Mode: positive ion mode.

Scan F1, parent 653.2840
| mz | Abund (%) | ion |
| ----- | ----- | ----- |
| 91.0549 | 68 |  |
| 119.0861 | 20 |  |
| 136.1123 | 6 | C9H14N+ |
| 175.0759 | 6 | C11H11O2+ |
| 181.0661 | 6 |  |
| 187.0756 | 12 | C12H11O2+ |
| 199.0756 | 6 | C13H11O2+ |
| 212.1076 | 18 |  |
| 226.0876 | 7 |  |
| 241.1098 | 23 | C9H18FO6+ |
| 256.1341 | 21 |  |
| 298.1443 | 100 |  |
| 316.1547 | 69 |  |
| 338.1368 | 9 |  |
Annotation?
Formula only (level 4): C36H39F3N2O6, [M+H]+.

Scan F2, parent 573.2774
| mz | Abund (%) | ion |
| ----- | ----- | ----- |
| 250.1028 | 26 | C17H13FN+ |
| 276.1176 | 13 | C19H15FN+ |
| 292.1497 | 35 | C20H19FN+ |
| 318.1651 | 8 | C22H21FN+ |
| 376.1709 | 7 |  |
| 394.1792 | 10 |  |
| 418.2173 | 5 |  |
| 436.2276 | 13 |  |
| 454.2387 | 100 |  |
| 480.2185 | 14 |  |
| 573.2751 | 48 | precursor |
Which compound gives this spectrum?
Ion C34H38FN2O5+, likely [M+H]+ of C34H37FN2O5; structure open. Class: Pyrroles. Confidence 0.95.
Ranked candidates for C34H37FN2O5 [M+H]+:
  0.49 COC(=O)CC(O)CC(O)CCn1c(-c2ccc(F)cc2)c(-c2ccccc2)c(C(=O)Nc2ccccc2)c1C(C)C
  0.15 COC(CC(=O)O)CC(O)CCn1c(-c2ccc(F)cc2)c(-c2ccccc2)c(C(=O)Nc2ccccc2)c1C(C)C
  0.03 CC(C)c1c(C(=O)Nc2ccccc2)c(-c2ccccc2)c(-c2ccc(F)cc2)n1CCC(O)CC(CO)CC(=O)O
  0.33 none of these

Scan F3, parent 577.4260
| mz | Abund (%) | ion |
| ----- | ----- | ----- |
| 97.0653 | 42 | C6H9O+ |
| 109.0652 | 39 | C7H9O+ |
| 123.0808 | 5 | C8H11O+ |
| 149.0237 | 10 | C8H5O3+ |
| 253.1953 | 7 | C19H25+ |
| 271.2051 | 5 | C19H27O+ |
| 289.2166 | 100 | C19H29O2+ |
Annotation?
Composition C38H57O4+; not identified further. Class: Steroids and steroid derivatives. Confidence 1.00.

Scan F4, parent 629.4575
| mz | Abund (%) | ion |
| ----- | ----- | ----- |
| 97.0656 | 36 | C6H9O+ |
| 109.0655 | 35 | C7H9O+ |
| 123.0814 | 4 | C8H11O+ |
| 297.2221 | 8 | C21H29O+ |
| 315.2325 | 100 | C21H31O2+ |
| 337.2146 | 9 |  |
What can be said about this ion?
Best ion formula, uncertain: C42H61O4+. Confidence 0.88.

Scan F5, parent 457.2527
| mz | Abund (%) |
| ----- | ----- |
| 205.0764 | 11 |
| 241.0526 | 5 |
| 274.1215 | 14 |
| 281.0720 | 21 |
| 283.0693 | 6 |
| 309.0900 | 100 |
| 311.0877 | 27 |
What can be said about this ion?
Not annotated.

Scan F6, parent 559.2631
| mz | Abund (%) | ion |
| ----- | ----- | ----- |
| 119.0866 | 5 |  |
| 250.1038 | 33 | C17H13FN+ |
| 276.1196 | 15 | C19H15FN+ |
| 292.1512 | 26 | C20H19FN+ |
| 318.1660 | 4 | C22H21FN+ |
| 362.1566 | 7 |  |
| 380.1665 | 13 |  |
| 404.2044 | 4 |  |
| 422.2136 | 11 |  |
| 440.2244 | 100 |  |
| 466.2041 | 17 |  |
| 559.2628 | 38 | precursor |
Annotation?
Ion C33H36FN2O5+, likely [M+H]+ of C33H35FN2O5; structure open. Class: Pyrroles. Confidence 0.96.

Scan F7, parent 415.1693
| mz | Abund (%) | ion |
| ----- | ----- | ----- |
| 150.0376 | 13 | C8H8NS+ |
| 178.0326 | 100 | C9H8NOS+ |
| 179.0355 | 11 |  |
| 310.0899 | 5 | C18H16NO2S+ |
| 415.1686 | 23 | precursor |
Which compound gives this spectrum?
Neutral formula C22H26N2O4S ([M+H]+); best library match Diltiazem, SMILES COc1ccc(C2Sc3ccccc3N(CCN(C)C)C(=O)C2OC(C)=O)cc1.

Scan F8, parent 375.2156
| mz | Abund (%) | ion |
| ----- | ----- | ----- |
| 135.0808 | 54 | C9H11O+ |
| 147.0808 | 43 | C10H11O+ |
| 161.0965 | 65 | C11H13O+ |
| 185.0966 | 61 | C13H13O+ |
| 187.1123 | 32 | C13H15O+ |
| 211.1121 | 36 | C15H15O+ |
| 237.1277 | 34 |  |
| 253.1587 | 37 | C18H21O+ |
| 279.1749 | 70 | C20H23O+ loss of C2H8O4 |
| 339.1960 | 39 | C22H27O3+ loss of 2 H2O |
| 355.1910 | 47 |  |
| 357.2065 | 100 | C22H29O4+ loss of H2O |
| 373.2008 | 47 |  |
| 375.2165 | 69 | precursor |
Annotation?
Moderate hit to methylprednisolone, C1=C2C(C)CC3C(C(O)CC4(C)C3CCC4(O)C(=O)CO)C2(C)C=CC1=O; C22H30O5 as [M+H]+. The formula is firmer than the structure. Ambiguous: CC1=C2CC(=O)C=CC2(C)C2C(O)CC3(C)C(CCC3(O)C(=O)CO)C2C1 fits too.

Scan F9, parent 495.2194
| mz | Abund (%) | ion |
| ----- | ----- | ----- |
| 121.0653 | 27 | C8H9O+ |
| 223.1118 | 16 | C16H15O+ |
| 235.1124 | 15 |  |
| 253.1225 | 21 | C17H17O2+ |
| 273.1280 | 22 | C17H18FO2+ |
| 277.1229 | 18 | C16H18FO3+ |
| 291.1385 | 33 | C17H20FO3+ |
| 319.1338 | 37 | C18H20FO4+ |
| 337.1440 | 40 | C18H22FO5+ |
| 357.1504 | 20 |  |
| 397.1663 | 16 |  |
| 455.2077 | 21 |  |
| 475.2134 | 29 | C26H32FO7+ loss of HF |
| 495.2199 | 100 | precursor |
Best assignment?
[M+H]+ of C26H32F2O7. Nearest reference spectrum fluocinonide, CC(=O)OCC(=O)C12OC(C)(C)OC1CC1C3CC(F)C4=CC(=O)C=CC4(C)C3(F)C(O)CC12C; the fit is partial, so an isomer is as likely.

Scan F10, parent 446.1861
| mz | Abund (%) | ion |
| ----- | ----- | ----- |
| 93.0451 | 19 | C5H5N2+ |
| 100.1124 | 16 | C6H14N+ |
| 103.0546 | 49 | C8H7+ |
| 120.0562 | 12 | C6H6N3+ |
| 121.0398 | 14 | C6H5N2O+ |
| 150.0665 | 13 | C7H8N3O+ |
| 167.0163 | 50 | C8H7O2S+ |
| 168.0195 | 6 |  |
| 286.0650 | 40 | C14H12N3O2S+ |
| 304.0754 | 20 | C14H14N3O3S+ |
| 321.1015 | 100 | C14H17N4O3S+ |
| 347.0811 | 21 | C15H15N4O4S+ loss of C6H13N |
| 369.0631 | 20 |  |
| 446.1858 | 31 | precursor |
Annotation?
Ion C21H28N5O4S+, likely [M+H]+ of C21H27N5O4S; structure open. Confidence 0.97.

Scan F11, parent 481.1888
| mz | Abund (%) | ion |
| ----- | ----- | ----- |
| 107.0861 | 20 |  |
| 109.1020 | 16 | C8H13+ |
| 121.0658 | 26 |  |
| 171.0811 | 19 | C12H11O+ |
| 179.0871 | 13 |  |
| 205.0666 | 34 |  |
| 221.0986 | 16 |  |
| 245.0960 | 14 | C18H13O+ |
| 251.1431 | 15 | C18H19O+ |
| 260.1203 | 25 |  |
| 265.1594 | 33 |  |
| 275.1437 | 69 |  |
| 293.1545 | 100 |  |
| 313.1609 | 51 |  |
What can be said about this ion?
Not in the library, but it fragments like Ticabesone propionate (CCC(=O)OC1(C(=O)SC)C(C)CC2C3CC(F)C4=CC(=O)C=CC4(C)C3(F)C(O)CC21C) offset by -2.0157 = -H2. That gives C25H30F2O5S ([M+H]+). Reads as two fewer hydrogens (one more ring or double bond). The formula is firmer than the structure.

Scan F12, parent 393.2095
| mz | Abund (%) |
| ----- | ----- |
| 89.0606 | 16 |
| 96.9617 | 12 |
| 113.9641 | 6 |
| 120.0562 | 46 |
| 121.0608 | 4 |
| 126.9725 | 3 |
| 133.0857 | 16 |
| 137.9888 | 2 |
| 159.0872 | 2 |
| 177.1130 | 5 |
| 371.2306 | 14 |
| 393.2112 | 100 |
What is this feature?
Unassigned.

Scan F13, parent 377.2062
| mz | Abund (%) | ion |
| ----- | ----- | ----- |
| 91.0550 | 13 | C7H7+ |
| 102.0555 | 5 | C4H8NO2+ |
| 105.0705 | 41 | C8H9+ |
| 117.0705 | 26 | C9H9+ |
| 130.0867 | 27 | C6H12NO2+ |
| 134.0971 | 13 | C9H12N+ |
| 160.1127 | 27 | C11H14N+ |
| 188.1440 | 100 | C13H18N+ |
| 234.1495 | 73 | C14H20NO2+ |
| 303.1706 | 19 | C17H23N2O3+ loss of C3H6O2 |
| 337.2280 | 81 |  |
| 377.2072 | 49 | precursor |
What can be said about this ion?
Enalapril, CCOC(=O)C(CCc1ccccc1)NC(C)C(=O)N1CCCC1C(=O)O or a close isomer (C20H28N2O5, [M+H]+). Confidence 0.91.
Ranked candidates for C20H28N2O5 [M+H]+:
  0.91 Enalapril, CCOC(=O)C(CCc1ccccc1)NC(C)C(=O)N1CCCC1C(=O)O
  0.09 none of these

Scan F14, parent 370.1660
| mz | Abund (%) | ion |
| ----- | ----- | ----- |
| 165.0703 | 2 | C13H9+ |
| 181.0657 | 1 | C13H9O+ |
| 183.0804 | 1 | C13H11O+ |
| 193.0650 | 2 | C14H9O+ |
| 201.0888 | 1 |  |
| 209.0598 | 1 | C14H9O2+ |
| 211.0753 | 4 | C14H11O2+ |
| 219.0807 | 1 | C16H11O+ |
| 237.0914 | 1 | C16H13O2+ |
| 268.1333 | 5 | C17H18NO2+ |
| 310.1441 | 1 | C19H20NO3+ loss of C2H4O2 |
| 328.1548 | 3 | C19H22NO4+ loss of C2H2O |
| 370.1649 | 100 | precursor |
What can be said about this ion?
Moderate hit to Diacetylmorphine (Heroin), CC(=O)Oc1ccc2c3c1OC1C(OC(C)=O)C=CC4C(C2)N(C)CCC341; C21H23NO5 as [M+H]+. The formula is firmer than the structure.

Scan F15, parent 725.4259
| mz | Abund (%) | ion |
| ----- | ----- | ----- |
| 119.0860 | 7 | C9H11+ |
| 121.0654 | 20 | C8H9O+ |
| 121.1017 | 6 | C9H13+ |
| 123.0809 | 7 | C8H11O+ |
| 143.0859 | 6 | C11H11+ |
| 145.1015 | 7 | C11H13+ |
| 155.0859 | 6 | C12H11+ |
| 157.1015 | 6 | C12H13+ |
| 267.1742 | 7 | C19H23O+ |
| 309.1851 | 9 | C21H25O2+ |
| 327.1964 | 10 | C21H27O3+ |
| 345.2051 | 6 | C21H29O4+ |
| 363.2170 | 100 | C21H31O5+ |
| 385.1985 | 6 | C30H25+ |
Identity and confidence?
Composition C42H61O10+; not identified further. Confidence 1.00.

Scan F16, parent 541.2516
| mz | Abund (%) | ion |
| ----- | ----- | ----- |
| 155.0862 | 15 | C12H11+ |
| 173.0251 | 30 | C7H6FO4+ |
| 250.1030 | 28 | C17H13FN+ |
| 251.0712 | 100 |  |
| 276.0828 | 50 |  |
| 292.1506 | 19 | C20H19FN+ |
| 302.0986 | 10 |  |
| 318.1320 | 27 |  |
| 323.1299 | 17 | C20H19O4+ |
| 345.1110 | 45 |  |
| 380.1663 | 29 |  |
| 422.2129 | 78 |  |
| 448.1931 | 100 |  |
| 541.2504 | 31 | precursor |
What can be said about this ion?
Ion C33H34FN2O4+, likely [M+H]+ of C33H33FN2O4; structure open. Confidence 1.00.
Ranked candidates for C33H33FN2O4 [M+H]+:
  0.30 atorvastatin lactone, CC(C)c1c(C(=O)Nc2ccccc2)c(-c2ccccc2)c(-c2ccc(F)cc2)n1CCC1CC(O)CC(=O)O1
  0.22 CC(C)c1c(C(=O)Nc2ccccc2)c(-c2ccccc2)c(-c2ccc(F)cc2)n1CCC(O)CC=CC(=O)O
  0.48 none of these

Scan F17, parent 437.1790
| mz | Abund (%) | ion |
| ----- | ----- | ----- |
| 121.0653 | 57 | C8H9O+ |
| 221.0963 | 32 | C16H13O+ |
| 223.1118 | 38 | C16H15O+ |
| 235.1124 | 37 |  |
| 253.1225 | 52 | C17H17O2+ |
| 273.1280 | 54 |  |
| 277.1229 | 46 | C16H18FO3+ |
| 291.1385 | 84 |  |
| 301.1231 | 35 |  |
| 319.1338 | 94 |  |
| 337.1440 | 100 |  |
| 339.1407 | 37 |  |
| 357.1504 | 51 |  |
| 397.1663 | 38 |  |
Annotation?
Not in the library, but it fragments like Fluocinolone acetonide (CC1(C)OC2CC3C4CC(F)C5=CC(=O)C=CC5(C)C4(F)C(O)CC3(C)C2(C(=O)CO)O1) offset by -16.0313 = -CH4. That gives C23H26F2O6 ([M+H]+). Treat the relationship as a lead only.

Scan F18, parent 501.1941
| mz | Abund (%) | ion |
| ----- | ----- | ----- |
| 107.0861 | 20 |  |
| 109.1020 | 16 | C8H13+ |
| 121.0658 | 26 |  |
| 171.0811 | 19 | C12H11O+ |
| 179.0871 | 16 |  |
| 205.0666 | 34 |  |
| 221.0986 | 16 |  |
| 251.1431 | 15 | C18H19O+ |
| 260.1203 | 25 |  |
| 265.1594 | 33 |  |
| 275.1437 | 67 |  |
| 293.1545 | 100 |  |
| 313.1609 | 51 |  |
| 501.1935 | 37 | precursor |
What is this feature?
C25H31F3O5S, [M+H]+: Fluticasone propionate or an isomer (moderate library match). CCC(=O)OC1(C(=O)SCF)C(C)CC2C3CC(F)C4=CC(=O)C=CC4(C)C3(F)C(O)CC21C.

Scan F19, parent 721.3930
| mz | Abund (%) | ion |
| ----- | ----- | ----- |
| 121.0653 | 36 | C8H9O+ |
| 135.0807 | 21 | C9H11O+ |
| 147.0807 | 100 | C10H11O+ |
| 171.0809 | 51 | C12H11O+ |
| 173.0964 | 46 | C12H13O+ |
| 223.1118 | 41 | C16H15O+ |
| 265.1582 | 38 | C19H21O+ |
| 279.1738 | 21 | C20H23O+ |
| 289.1588 | 28 | C21H21O+ |
| 307.1694 | 34 | C21H23O2+ |
| 325.1805 | 33 | C21H25O3+ |
| 343.1908 | 87 | C21H27O4+ |
| 361.2011 | 45 | C21H29O5+ |
| 383.1832 | 22 |  |
Best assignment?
Formula C21H28O5, ion [2M+H]+. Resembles prednisolone (CC12C=CC(=O)C=C1CCC1C2C(O)CC2(C)C1CCC2(O)C(=O)CO) but not peak for peak; possibly an isomer.
